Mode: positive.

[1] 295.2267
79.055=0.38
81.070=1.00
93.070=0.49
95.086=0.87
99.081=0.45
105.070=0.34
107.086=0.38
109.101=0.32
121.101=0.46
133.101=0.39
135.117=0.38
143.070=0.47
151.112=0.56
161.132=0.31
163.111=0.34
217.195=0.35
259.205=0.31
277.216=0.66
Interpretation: The ion is C18H31O3+. Elutes at 6.2 min.
Assigned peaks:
  277.216: C18H29O2+ (H2O lost)
  259.205: C18H27O+ (2 H2O lost)
  217.195: C16H25+ (C2H6O3 lost)
  163.111: C11H15O+
  161.132: C12H17+
  151.112: C10H15O+
  143.070: C7H11O3+
  135.117: C10H15+
  133.101: C10H13+
  121.101: C9H13+
  109.101: C8H13+
  107.086: C8H11+
  105.070: C8H9+
  99.081: C6H11O+
  95.086: C7H11+
  93.070: C7H9+
  81.070: C6H9+
  79.055: C6H7+

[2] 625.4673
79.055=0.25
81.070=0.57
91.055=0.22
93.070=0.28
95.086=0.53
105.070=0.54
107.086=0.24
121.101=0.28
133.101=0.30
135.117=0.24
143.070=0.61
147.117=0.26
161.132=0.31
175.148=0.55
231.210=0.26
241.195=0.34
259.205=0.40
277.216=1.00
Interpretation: The ion is C36H65O8+. Elutes at 6.3 min.
Assigned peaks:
  277.216: C18H29O2+
  259.205: C18H27O+
  241.195: C18H25+
  231.210: C17H27+
  175.148: C13H19+
  161.132: C12H17+
  147.117: C11H15+
  143.070: C7H11O3+
  135.117: C10H15+
  133.101: C10H13+
  121.101: C9H13+
  107.086: C8H11+
  105.070: C8H9+
  95.086: C7H11+
  93.070: C7H9+
  91.055: C7H7+
  81.070: C6H9+
  79.055: C6H7+

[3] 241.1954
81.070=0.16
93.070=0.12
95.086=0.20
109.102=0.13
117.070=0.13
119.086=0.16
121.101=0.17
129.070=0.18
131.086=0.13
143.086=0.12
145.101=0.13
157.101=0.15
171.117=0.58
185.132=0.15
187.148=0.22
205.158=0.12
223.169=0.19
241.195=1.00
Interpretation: The ion is C18H25+. Elutes at 6.3 min.
Assigned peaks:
  241.195: C18H25+ precursor
  187.148: C14H19+ (C4H6 lost)
  185.132: C14H17+ (C4H8 lost)
  171.117: C13H15+ (C5H10 lost)
  157.101: C12H13+ (C6H12 lost)
  145.101: C11H13+ (C7H12 lost)
  143.086: C11H11+ (C7H14 lost)
  131.086: C10H11+
  129.070: C10H9+
  121.101: C9H13+
  119.086: C9H11+
  117.070: C9H9+
  109.102: C8H13+
  95.086: C7H11+
  93.070: C7H9+
  81.070: C6H9+

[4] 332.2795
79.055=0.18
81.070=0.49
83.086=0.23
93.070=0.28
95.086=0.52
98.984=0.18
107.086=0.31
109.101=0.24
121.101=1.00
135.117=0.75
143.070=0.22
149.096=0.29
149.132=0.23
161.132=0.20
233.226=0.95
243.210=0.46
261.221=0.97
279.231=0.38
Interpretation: Likely formula C18H34O4 ([M+NH4]+, ion C18H38NO4+). Elutes at 6.4 min.
Assigned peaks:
  279.231: C18H31O2+ (2 H2O + NH3 lost)
  261.221: C18H29O+ (H9NO3 lost)
  243.210: C18H27+ (H11NO4 lost)
  233.226: C17H29+ (CH9NO4 lost)
  161.132: C12H17+
  149.132: C11H17+
  149.096: C10H13O+
  143.070: C7H11O3+
  135.117: C10H15+
  121.101: C9H13+
  109.101: C8H13+
  107.086: C8H11+
  95.086: C7H11+
  93.070: C7H9+
  83.086: C6H11+
  81.070: C6H9+
  79.055: C6H7+

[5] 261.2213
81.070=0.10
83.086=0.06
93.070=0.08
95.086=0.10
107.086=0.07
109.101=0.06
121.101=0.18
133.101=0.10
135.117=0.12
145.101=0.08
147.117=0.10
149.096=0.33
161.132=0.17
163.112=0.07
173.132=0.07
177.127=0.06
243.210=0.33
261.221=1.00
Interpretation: The ion is C18H29O+. Possibly an in-source product of scan 4. Elutes at 6.4 min.
Assigned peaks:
  261.221: C18H29O+ precursor
  243.210: C18H27+ (H2O lost)
  177.127: C12H17O+ (C6H12 lost)
  173.132: C13H17+ (C5H12O lost)
  163.112: C11H15O+ (C7H14 lost)
  161.132: C12H17+
  149.096: C10H13O+
  147.117: C11H15+
  145.101: C11H13+
  135.117: C10H15+
  133.101: C10H13+
  121.101: C9H13+
  109.101: C8H13+
  107.086: C8H11+
  95.086: C7H11+
  93.070: C7H9+
  83.086: C6H11+
  81.070: C6H9+

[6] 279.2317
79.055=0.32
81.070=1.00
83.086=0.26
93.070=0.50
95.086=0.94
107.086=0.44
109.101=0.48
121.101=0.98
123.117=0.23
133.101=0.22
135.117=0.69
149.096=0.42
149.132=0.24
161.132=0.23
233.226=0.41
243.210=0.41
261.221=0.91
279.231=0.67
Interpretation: The ion is C18H31O2+. Co-elutes with scan 4, which gives this ion as a fragment: possibly formed in the source. Elutes at 6.4 min.
Assigned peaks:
  279.231: C18H31O2+ precursor
  261.221: C18H29O+ (H2O lost)
  243.210: C18H27+ (2 H2O lost)
  233.226: C17H29+ (CH2O2 lost)
  161.132: C12H17+
  149.132: C11H17+
  149.096: C10H13O+
  135.117: C10H15+
  133.101: C10H13+
  123.117: C9H15+
  121.101: C9H13+
  109.101: C8H13+
  107.086: C8H11+
  95.086: C7H11+
  93.070: C7H9+
  83.086: C6H11+
  81.070: C6H9+
  79.055: C6H7+

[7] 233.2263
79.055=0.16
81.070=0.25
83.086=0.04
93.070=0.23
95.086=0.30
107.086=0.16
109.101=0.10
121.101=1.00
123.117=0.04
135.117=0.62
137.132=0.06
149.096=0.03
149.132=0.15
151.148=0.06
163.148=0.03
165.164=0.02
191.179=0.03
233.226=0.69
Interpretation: The ion is C17H29+. May be an in-source fragment of scan 4. Elutes at 6.5 min.
Assigned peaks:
  233.226: C17H29+ precursor
  151.148: C11H19+ (C6H10 lost)
  149.132: C11H17+ (C6H12 lost)
  137.132: C10H17+ (C7H12 lost)
  135.117: C10H15+ (C7H14 lost)
  121.101: C9H13+
  109.101: C8H13+
  107.086: C8H11+
  95.086: C7H11+
  93.070: C7H9+
  81.070: C6H9+
  79.055: C6H7+

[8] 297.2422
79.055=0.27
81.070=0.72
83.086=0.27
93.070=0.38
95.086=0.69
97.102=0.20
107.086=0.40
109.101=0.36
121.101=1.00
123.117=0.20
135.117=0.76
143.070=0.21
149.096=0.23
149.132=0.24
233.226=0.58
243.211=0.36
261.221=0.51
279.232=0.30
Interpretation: The ion is C18H33O3+. Elutes at 6.5 min.
Assigned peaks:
  279.232: C18H31O2+ (H2O lost)
  261.221: C18H29O+ (2 H2O lost)
  243.211: C18H27+ (3 H2O lost)
  233.226: C17H29+ (CH2O2 + H2O lost)
  149.132: C11H17+
  149.096: C10H13O+
  143.070: C7H11O3+
  135.117: C10H15+
  123.117: C9H15+
  121.101: C9H13+
  109.101: C8H13+
  107.086: C8H11+
  97.102: C7H13+
  95.086: C7H11+
  93.070: C7H9+
  83.086: C6H11+
  81.070: C6H9+
  79.055: C6H7+

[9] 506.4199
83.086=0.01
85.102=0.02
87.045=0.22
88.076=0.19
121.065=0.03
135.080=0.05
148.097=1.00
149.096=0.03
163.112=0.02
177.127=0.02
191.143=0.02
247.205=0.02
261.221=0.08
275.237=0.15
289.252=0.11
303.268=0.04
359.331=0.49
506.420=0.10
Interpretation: Formula only (level 4): ion C31H56NO4+; adduct uncertain. Elutes at 6.7 min.
Assigned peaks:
  506.420: C31H56NO4+ precursor
  359.331: C25H43O+
  289.252: C20H33O+
  275.237: C19H31O+
  261.221: C18H29O+
  148.097: C6H14NO3+
  135.080: C9H11O+
  88.076: C4H10NO+
  87.045: C4H7O2+

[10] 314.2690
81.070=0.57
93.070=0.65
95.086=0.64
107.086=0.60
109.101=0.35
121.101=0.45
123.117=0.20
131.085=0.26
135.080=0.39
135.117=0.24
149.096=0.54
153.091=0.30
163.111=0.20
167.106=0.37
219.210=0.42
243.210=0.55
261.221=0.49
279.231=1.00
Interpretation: Likely formula C18H32O3 ([M+NH4]+, ion C18H36NO3+). Elutes at 6.7 min.
Assigned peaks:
  279.231: C18H31O2+ (H2O + NH3 lost)
  261.221: C18H29O+ (2 H2O + NH3 lost)
  243.210: C18H27+ (H9NO3 lost)
  219.210: C16H27+ (C2H9NO3 lost)
  167.106: C10H15O2+
  163.111: C11H15O+
  153.091: C9H13O2+
  149.096: C10H13O+
  135.117: C10H15+
  135.080: C9H11O+
  131.085: C10H11+
  123.117: C9H15+
  121.101: C9H13+
  109.101: C8H13+
  107.086: C8H11+
  95.086: C7H11+
  93.070: C7H9+
  81.070: C6H9+

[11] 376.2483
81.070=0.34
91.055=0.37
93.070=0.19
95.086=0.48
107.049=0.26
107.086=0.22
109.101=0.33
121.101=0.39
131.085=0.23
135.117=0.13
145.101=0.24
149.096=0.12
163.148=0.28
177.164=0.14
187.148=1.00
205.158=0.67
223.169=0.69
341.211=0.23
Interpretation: The ion is C22H34NO4+. Elutes at 6.8 min.
Assigned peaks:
  341.211: C22H29O3+ (H2O + NH3 lost)
  223.169: C14H23O2+
  205.158: C14H21O+
  187.148: C14H19+
  177.164: C13H21+
  163.148: C12H19+
  149.096: C10H13O+
  145.101: C11H13+
  135.117: C10H15+
  131.085: C10H11+
  121.101: C9H13+
  109.101: C8H13+
  107.086: C8H11+
  107.049: C7H7O+
  95.086: C7H11+
  93.070: C7H9+
  91.055: C7H7+
  81.070: C6H9+

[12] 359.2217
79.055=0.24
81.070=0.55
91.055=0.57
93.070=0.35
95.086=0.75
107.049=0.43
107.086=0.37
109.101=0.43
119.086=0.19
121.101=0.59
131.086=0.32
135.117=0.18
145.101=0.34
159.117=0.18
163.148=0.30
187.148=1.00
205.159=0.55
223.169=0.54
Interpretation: The ion is C22H31O4+. This ion alone may not settle the call. Elutes at 6.8 min.
Assigned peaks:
  223.169: C14H23O2+
  205.159: C14H21O+
  187.148: C14H19+
  163.148: C12H19+
  159.117: C12H15+
  145.101: C11H13+
  135.117: C10H15+
  131.086: C10H11+
  121.101: C9H13+
  119.086: C9H11+
  109.101: C8H13+
  107.086: C8H11+
  107.049: C7H7O+
  95.086: C7H11+
  93.070: C7H9+
  91.055: C7H7+
  81.070: C6H9+
  79.055: C6H7+

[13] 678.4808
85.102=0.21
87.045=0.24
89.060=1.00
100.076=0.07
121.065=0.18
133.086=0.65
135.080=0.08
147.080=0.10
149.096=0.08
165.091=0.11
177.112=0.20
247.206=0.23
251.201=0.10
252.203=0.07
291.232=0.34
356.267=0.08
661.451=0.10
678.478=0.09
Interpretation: The ion is C35H68NO11+. Elutes at 6.8 min.
Assigned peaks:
  678.478: C35H68NO11+ precursor
  661.451: C35H65O11+ (NH3 lost)
  291.232: C19H31O2+
  251.201: C16H27O2+
  247.206: C17H27O+
  177.112: C8H17O4+
  165.091: C10H13O2+
  149.096: C10H13O+
  147.080: C10H11O+
  135.080: C9H11O+
  133.086: C6H13O3+
  121.065: C8H9O+
  89.060: C4H9O2+
  87.045: C4H7O2+
  85.102: C6H13+

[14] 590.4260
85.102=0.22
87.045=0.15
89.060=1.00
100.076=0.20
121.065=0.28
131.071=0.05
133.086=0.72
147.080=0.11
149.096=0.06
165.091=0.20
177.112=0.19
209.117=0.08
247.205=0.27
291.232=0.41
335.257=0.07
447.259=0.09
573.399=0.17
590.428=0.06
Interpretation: The ion is C31H60NO9+. Likely class: Phenol ethers. Elutes at 6.8 min.
Assigned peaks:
  590.428: C31H60NO9+ precursor
  573.399: C31H57O9+ (NH3 lost)
  447.259: C22H39O9+
  291.232: C19H31O2+
  247.205: C17H27O+
  209.117: C12H17O3+
  165.091: C10H13O2+
  149.096: C10H13O+
  147.080: C10H11O+
  131.071: C6H11O3+
  121.065: C8H9O+
  87.045: C4H7O2+
  85.102: C6H13+

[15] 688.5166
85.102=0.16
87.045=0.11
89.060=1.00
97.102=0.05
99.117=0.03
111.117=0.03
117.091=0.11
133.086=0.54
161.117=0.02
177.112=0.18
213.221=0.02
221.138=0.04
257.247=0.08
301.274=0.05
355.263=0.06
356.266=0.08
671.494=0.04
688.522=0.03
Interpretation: Likely formula C34H70O12 ([M+NH4]+, ion C34H74NO12+). Elutes at 7.0 min.
Possible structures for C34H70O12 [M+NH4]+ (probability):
  CCCCCCCCCCCCOCCOCCOCCOCCOCCOCCOCCOCCOCCOCCOCCO (50%)
  other (50%)
Assigned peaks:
  688.522: C34H74NO12+ precursor
  671.494: C34H71O12+ (NH3 lost)
  355.263: C24H35O2+
  301.274: C18H37O3+
  257.247: C16H33O2+
  177.112: C8H17O4+
  133.086: C6H13O3+
  117.091: C6H13O2+
  97.102: C7H13+
  89.060: C4H9O2+
  87.045: C4H7O2+
  85.102: C6H13+

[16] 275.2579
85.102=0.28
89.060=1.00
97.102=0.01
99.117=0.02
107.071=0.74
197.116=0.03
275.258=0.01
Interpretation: The ion is C16H35O3+. Elutes at 7.0 min.
Assigned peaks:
  275.258: C16H35O3+ precursor
  107.071: C4H11O3+
  85.102: C6H13+

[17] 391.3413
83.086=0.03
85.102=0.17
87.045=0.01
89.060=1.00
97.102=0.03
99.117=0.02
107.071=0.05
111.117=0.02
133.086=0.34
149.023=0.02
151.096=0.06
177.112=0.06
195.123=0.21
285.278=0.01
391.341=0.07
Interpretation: The ion is C22H47O5+. Elutes at 7.3 min.
Assigned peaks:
  391.341: C22H47O5+ precursor
  195.123: C8H19O5+
  151.096: C6H15O4+
  107.071: C4H11O3+
  85.102: C6H13+

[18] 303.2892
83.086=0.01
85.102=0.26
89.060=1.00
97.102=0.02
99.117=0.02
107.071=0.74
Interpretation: The ion is C18H39O3+. Elutes at 7.3 min.
Assigned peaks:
  107.071: C4H11O3+
  85.102: C6H13+

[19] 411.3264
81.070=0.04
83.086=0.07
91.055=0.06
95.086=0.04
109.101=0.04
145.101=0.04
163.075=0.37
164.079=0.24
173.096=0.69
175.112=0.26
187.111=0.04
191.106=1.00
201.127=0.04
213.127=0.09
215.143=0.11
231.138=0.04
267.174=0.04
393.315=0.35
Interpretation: The ion is C28H43O2+. Elutes at 7.6 min.
Possible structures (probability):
  C=C(CCC(C)C1CCC2C3=C(CCC21C)C1(C)CCC(O)CC1=CC3=O)C(C)C as [M+H]+ (in silico) (10%)
  Ergosterol peroxide, CC(C)C(C)C=CC(C)C1CCC2C1(C)CCC1C23C=CC2(CC(O)CCC12C)OO3 as [M+H-H2O]+ (4%)
  other (86%)
Assigned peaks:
  393.315: C28H41O+ (H2O lost)
  215.143: C15H19O+
  213.127: C15H17O+
  191.106: C12H15O2+
  175.112: C12H15O+
  173.096: C12H13O+
  163.075: C10H11O2+
  109.101: C8H13+
  91.055: C7H7+
  83.086: C6H11+
  81.070: C6H9+

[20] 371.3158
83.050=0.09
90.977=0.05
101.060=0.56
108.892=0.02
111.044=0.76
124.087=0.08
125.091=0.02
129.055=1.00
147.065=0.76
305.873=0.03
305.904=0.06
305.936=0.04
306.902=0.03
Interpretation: Likely formula C22H42O4 ([M+H]+, ion C22H43O4+). Elutes at 9.0 min.
Possible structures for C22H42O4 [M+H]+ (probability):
  Di(2-ethylhexyl) adipate, CCCCC(CC)COC(=O)CCCCC(=O)OCC(CC)CCCC (30%)
  bis(2,2,4-trimethylpentyl) hexanedioate, CC(C)CC(C)(C)COC(=O)CCCCC(=O)OCC(C)(C)CC(C)C (5%)
  Dioctyl adipate, CCCCCCCCOC(=O)CCCCC(=O)OCCCCCCCC (4%)
  other (61%)
Assigned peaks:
  147.065: C6H11O4+
  129.055: C6H9O3+
  111.044: C6H7O2+
  101.060: C5H9O2+
  83.050: C5H7O+

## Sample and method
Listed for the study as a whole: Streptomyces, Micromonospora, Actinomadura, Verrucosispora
MS platform: Q Exactive
This injection: medium: medium A1; strain: PTE-013; method: Q Exactive, C18, positive mode; material: bacterial culture crude extract; time: 7 days; extract: ethyl acetate
Study: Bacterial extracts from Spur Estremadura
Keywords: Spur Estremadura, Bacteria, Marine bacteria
